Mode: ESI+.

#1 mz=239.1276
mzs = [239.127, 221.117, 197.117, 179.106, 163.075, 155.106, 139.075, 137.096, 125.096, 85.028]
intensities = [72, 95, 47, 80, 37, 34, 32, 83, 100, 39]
annotation = ["precursor", "C13H17O3+ (loss of H2O)", "C11H17O3+ (loss of C2H2O)", "C11H15O2+ (loss of C2H4O2)", "C10H11O2+ (loss of C3H8O2)", "C9H15O2+ (loss of C4H4O2)", "C8H11O2+ (loss of C5H8O2)", "C9H13O+ (loss of C4H6O3)", "C8H13O+ (loss of C5H6O3)", "C4H5O2+ (loss of C9H14O2)"]
Interpretation: C13H19O4+; most likely C13H18O4 as [M+H]+. No structure assigned. Estimated probability 0.95. Observed at 5.4 min.

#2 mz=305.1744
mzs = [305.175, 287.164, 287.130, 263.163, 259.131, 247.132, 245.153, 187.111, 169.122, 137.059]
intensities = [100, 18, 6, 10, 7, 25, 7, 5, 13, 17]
annotation = ["precursor", "", "", "C16H23O3+ (loss of C2H2O)", "C16H19O3+ (loss of C2H6O)", "C15H19O3+ (loss of C3H6O)", "C16H21O2+ (loss of C2H4O2)", "C13H15O+ (loss of C5H10O3)", "C10H17O2+ (loss of C8H8O2)", "C8H9O2+ (loss of C10H16O2)"]
Interpretation: The ion is C18H25O4+. Estimated probability 0.98. Observed at 5.4 min.

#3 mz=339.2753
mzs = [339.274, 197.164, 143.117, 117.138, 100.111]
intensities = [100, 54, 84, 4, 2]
annotation = ["precursor", "C11H21N2O+ (loss of C7H14N2O)", "C7H15N2O+ (loss of C11H20N2O)", "C6H17N2+", ""]
Interpretation: C18H35N4O2+; most likely C18H34N4O2 as [M+H]+. No structure assigned. Estimated probability 0.88. Observed at 5.5 min.
Possible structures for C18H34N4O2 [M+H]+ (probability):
- CC1(C)CC(N=C=O)CC(C)(CNC(=O)NCCCCCCN)C1 (in silico): 0.19
- not listed: 0.81

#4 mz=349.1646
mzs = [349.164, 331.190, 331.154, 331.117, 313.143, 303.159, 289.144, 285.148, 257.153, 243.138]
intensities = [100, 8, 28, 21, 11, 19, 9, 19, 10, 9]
annotation = ["precursor", "", "C19H23O5+ (loss of H2O)", "", "C19H21O4+ (loss of 2 H2O)", "C18H23O4+ (loss of CH2O2)", "", "C18H21O3+ (loss of CH2O2 + H2O)", "C17H21O2+ (loss of C2H4O4)", "C16H19O2+ (loss of C3H6O4)"]
Interpretation: The ion is C19H25O6+. Estimated probability 1.00. Observed at 5.5 min.

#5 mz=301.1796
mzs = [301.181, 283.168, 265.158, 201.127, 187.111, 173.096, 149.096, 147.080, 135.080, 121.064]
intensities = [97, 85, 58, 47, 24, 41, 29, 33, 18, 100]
annotation = ["precursor", "C19H23O2+ (loss of H2O)", "C19H21O+ (loss of 2 H2O)", "C14H17O+ (loss of C5H8O2)", "C13H15O+ (loss of C6H10O2)", "C12H13O+ (loss of C7H12O2)", "C10H13O+ (loss of C9H12O2)", "C10H11O+ (loss of C9H14O2)", "C9H11O+ (loss of C10H14O2)", "C8H9O+ (loss of C11H16O2)"]
Interpretation: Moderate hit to adrenosterone, CC12CC(=O)C3C(CCC4=CC(=O)CCC43C)C1CCC2=O; C19H24O3 as [M+H]+. The formula is firmer than the structure. (Steroids and steroid derivatives). Observed at 5.6 min.

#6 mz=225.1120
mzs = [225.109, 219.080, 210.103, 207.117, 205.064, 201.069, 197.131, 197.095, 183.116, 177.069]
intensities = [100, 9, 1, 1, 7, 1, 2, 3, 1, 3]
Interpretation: Unassigned. Observed at 5.6 min.

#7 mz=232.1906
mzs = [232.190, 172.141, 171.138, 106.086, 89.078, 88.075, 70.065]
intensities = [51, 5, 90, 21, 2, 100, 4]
annotation = ["precursor", "", "C10H19O2+ (loss of C2H7NO)", "C4H12NO2+ (loss of C8H14O)", "", "C4H10NO+ (loss of C8H16O2)", "C4H8N+ (loss of C8H18O3)"]
Interpretation: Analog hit: Lauryl diethanolamide | CCCCCCCCCCCC(=O)N(CCO)CCO | [M+H]+ | delta -56.0626 | -C4H8. Likely C12H25NO3, observed as [M+H]+. Suggests C4H8 fewer (shorter chain). Treat the relationship as a lead only. Observed at 5.6 min.

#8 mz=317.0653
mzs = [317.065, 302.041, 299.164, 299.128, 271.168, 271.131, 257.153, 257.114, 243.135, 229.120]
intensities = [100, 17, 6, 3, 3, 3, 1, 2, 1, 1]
annotation = ["precursor", "C15H10O7+•", "", "", "", "", "", "", "", ""]
Interpretation: The ion is C16H13O7+. Estimated probability 0.94. Observed at 5.6 min.

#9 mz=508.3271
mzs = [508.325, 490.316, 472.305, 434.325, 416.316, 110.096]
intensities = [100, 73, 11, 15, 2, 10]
annotation = ["precursor", "C28H44NO6+ (loss of H2O)", "C28H42NO5+ (loss of 2 H2O)", "C26H44NO4+ (loss of C2H2O3)", "", "C7H12N+"]
Interpretation: The ion is C28H46NO7+. Estimated probability 1.00. Observed at 5.7 min.

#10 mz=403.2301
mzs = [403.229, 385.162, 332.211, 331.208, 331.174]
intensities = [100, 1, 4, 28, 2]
annotation = ["precursor", "", "", "C15H32NaO6+ (loss of C3H4O2)", ""]
Interpretation: C18H36NaO8+; most likely C18H36O8 as [M+Na]+. No structure assigned. Estimated probability 0.96. Observed at 5.8 min.
Possible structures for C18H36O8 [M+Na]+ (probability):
- CCC(C)COCCOCCOCCOCCOCCOCCC(=O)O: 0.24
- CC(O)COC(C)COC(C)COC(C)COC(C)COCCC(=O)O: 0.23
- CCCCCOCCOCCOCCOCCOCCOCCC(=O)O: 0.04
- not listed: 0.49

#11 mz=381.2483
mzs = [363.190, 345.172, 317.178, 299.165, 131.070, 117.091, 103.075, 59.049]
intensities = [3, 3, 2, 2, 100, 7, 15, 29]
annotation = ["", "", "", "", "C6H11O3+", "C6H13O2+", "C5H11O2+", "C3H7O+"]
Interpretation: C18H37O8+; most likely C18H36O8 as [M+H]+. No structure assigned. Estimated probability 0.94. Observed at 5.8 min.
Possible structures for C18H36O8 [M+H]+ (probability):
- CC(O)COC(C)COC(C)COC(C)COC(C)COC(C)C(=O)O (in silico): 0.18
- CC(O)COC(C)COC(C)COC(C)C(=O)OC(C)COC(C)CO: 0.05
- CC(O)COC(C)COC(C)COC(C)COC(C)COCCC(=O)O: 0.03
- not listed: 0.74

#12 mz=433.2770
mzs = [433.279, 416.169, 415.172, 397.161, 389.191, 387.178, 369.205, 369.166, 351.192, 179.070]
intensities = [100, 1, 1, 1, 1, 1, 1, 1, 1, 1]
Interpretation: No confident match or formula. Observed at 5.9 min.

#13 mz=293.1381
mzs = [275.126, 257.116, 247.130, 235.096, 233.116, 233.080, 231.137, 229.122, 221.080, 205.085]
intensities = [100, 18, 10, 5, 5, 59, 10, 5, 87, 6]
annotation = ["C16H19O4+ (loss of H2O)", "C16H17O3+ (loss of 2 H2O)", "", "C13H15O4+ (loss of C3H6O)", "C14H17O3+ (loss of C2H4O2)", "C13H13O4+ (loss of C3H8O)", "C15H19O2+ (loss of CH2O3)", "C15H17O2+ (loss of CH2O2 + H2O)", "C12H13O4+ (loss of C4H8O)", "C12H13O3+ (loss of C4H8O2)"]
Interpretation: C16H21O5+; most likely C16H20O5 as [M+H]+. No structure assigned. Estimated probability 0.77. Observed at 6.0 min.

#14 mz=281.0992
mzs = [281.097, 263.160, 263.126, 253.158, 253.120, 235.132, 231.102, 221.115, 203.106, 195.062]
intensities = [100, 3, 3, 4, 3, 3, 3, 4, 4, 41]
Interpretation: No annotation. Observed at 6.0 min.

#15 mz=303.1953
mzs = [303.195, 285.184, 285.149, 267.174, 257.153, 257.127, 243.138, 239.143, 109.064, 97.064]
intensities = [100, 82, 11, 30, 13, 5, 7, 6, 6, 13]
annotation = ["precursor", "C19H25O2+ (loss of H2O)", "", "C19H23O+ (loss of 2 H2O)", "C17H21O2+ (loss of C2H6O)", "", "C16H19O2+ (loss of C3H8O)", "C17H19O+ (loss of C2H8O2)", "C7H9O+ (loss of C12H18O2)", "C6H9O+"]
Interpretation: C19H27O3+; most likely C19H26O3 as [M+H]+. No structure assigned. Estimated probability 0.88. Observed at 6.1 min.

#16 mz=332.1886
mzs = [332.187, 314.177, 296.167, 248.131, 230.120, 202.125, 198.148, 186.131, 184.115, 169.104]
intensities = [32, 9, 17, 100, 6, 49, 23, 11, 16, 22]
annotation = ["precursor", "C16H28NO3S+ (loss of H2O)", "C16H26NO2S+ (loss of 2 H2O)", "C11H22NO3S+ (loss of C5H8O)", "C11H20NO2S+ (loss of C5H10O2)", "C10H20NOS+ (loss of C6H10O3)", "C11H20NO2+ (loss of C5H10O2S)", "C10H20NS+ (loss of C6H10O4)", "C10H18NS+ (loss of C6H12O4)", "C10H17S+ (loss of C6H13NO4)"]
Interpretation: C16H30NO4S+; most likely C16H29NO4S as [M+H]+. No structure assigned. Estimated probability 0.92. Observed at 6.1 min.

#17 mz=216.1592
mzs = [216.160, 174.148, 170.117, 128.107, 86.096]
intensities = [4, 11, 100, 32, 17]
annotation = ["precursor", "C9H20NO2+ (loss of C2H2O)", "C9H16NO2+ (loss of C2H6O)", "C7H14NO+ (loss of C4H8O2)", "C5H12N+ (loss of C6H10O3)"]
Interpretation: Ethyl 3-(N-butylacetamido)propionate, CCCCN(CCC(=O)OCC)C(C)=O; C11H21NO3, [M+H]+. No standard was run. Class: Carboxylic acids and derivatives. Estimated probability 0.95. Observed at 6.1 min.
Possible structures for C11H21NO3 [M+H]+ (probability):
- Ethyl 3-(N-butylacetamido)propionate, CCCCN(CCC(=O)OCC)C(C)=O: 0.95
- not listed: 0.05

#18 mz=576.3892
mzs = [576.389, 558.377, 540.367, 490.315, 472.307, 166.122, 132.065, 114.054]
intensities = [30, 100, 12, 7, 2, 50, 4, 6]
annotation = ["precursor", "C33H52NO6+ (loss of H2O)", "C33H50NO5+ (loss of 2 H2O)", "C28H44NO6+ (loss of C5H10O)", "", "C10H16NO+", "C5H10NO3+", "C5H8NO2+"]
Interpretation: Best ion formula, uncertain: C33H54NO7+. Estimated probability 0.76. Observed at 6.3 min.

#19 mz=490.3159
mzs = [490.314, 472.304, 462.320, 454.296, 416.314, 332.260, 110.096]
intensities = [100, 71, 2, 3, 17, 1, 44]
annotation = ["precursor", "C28H42NO5+ (loss of H2O)", "", "", "C26H42NO3+ (loss of C2H2O3)", "", "C7H12N+"]
Interpretation: The ion is C28H44NO6+. Estimated probability 1.00. Observed at 6.5 min.
Possible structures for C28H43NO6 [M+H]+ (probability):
- Borrelidin, CC1CC(C)CC(C)C(O)C(C#N)=CC=CCC(C2CCCC2C(=O)O)OC(=O)CC(O)C(C)C1: 0.14
- not listed: 0.86

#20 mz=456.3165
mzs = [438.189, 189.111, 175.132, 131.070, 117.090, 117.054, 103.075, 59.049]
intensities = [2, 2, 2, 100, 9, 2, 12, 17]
annotation = ["", "", "", "C6H11O3+", "C6H13O2+", "", "C5H11O2+", "C3H7O+"]
Interpretation: C21H46NO9+; most likely C21H42O9 as [M+NH4]+. No structure assigned. Class: Organooxygen compounds. Estimated probability 0.99. Observed at 6.5 min.
Possible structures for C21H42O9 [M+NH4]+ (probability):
- CC(O)COC(C)COC(C)COC(C)COC(C)COC(C)COC(C)C(=O)O (in silico): 0.15
- CC(O)COC(C)COC(C)COC(C)COC(C)COC(C)COCCC(=O)O: 0.05
- not listed: 0.80

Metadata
Source given for the study: environmental samples
MS platform: LTQ Orbitrap Elite
Extract: PPL solid-phase extraction
Setting: surf zone
Method: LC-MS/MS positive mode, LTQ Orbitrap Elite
Site: Border Field
Latitude and longitude as deposited: 32.54 N, 117.13 W
Material: seawater or river water
Project: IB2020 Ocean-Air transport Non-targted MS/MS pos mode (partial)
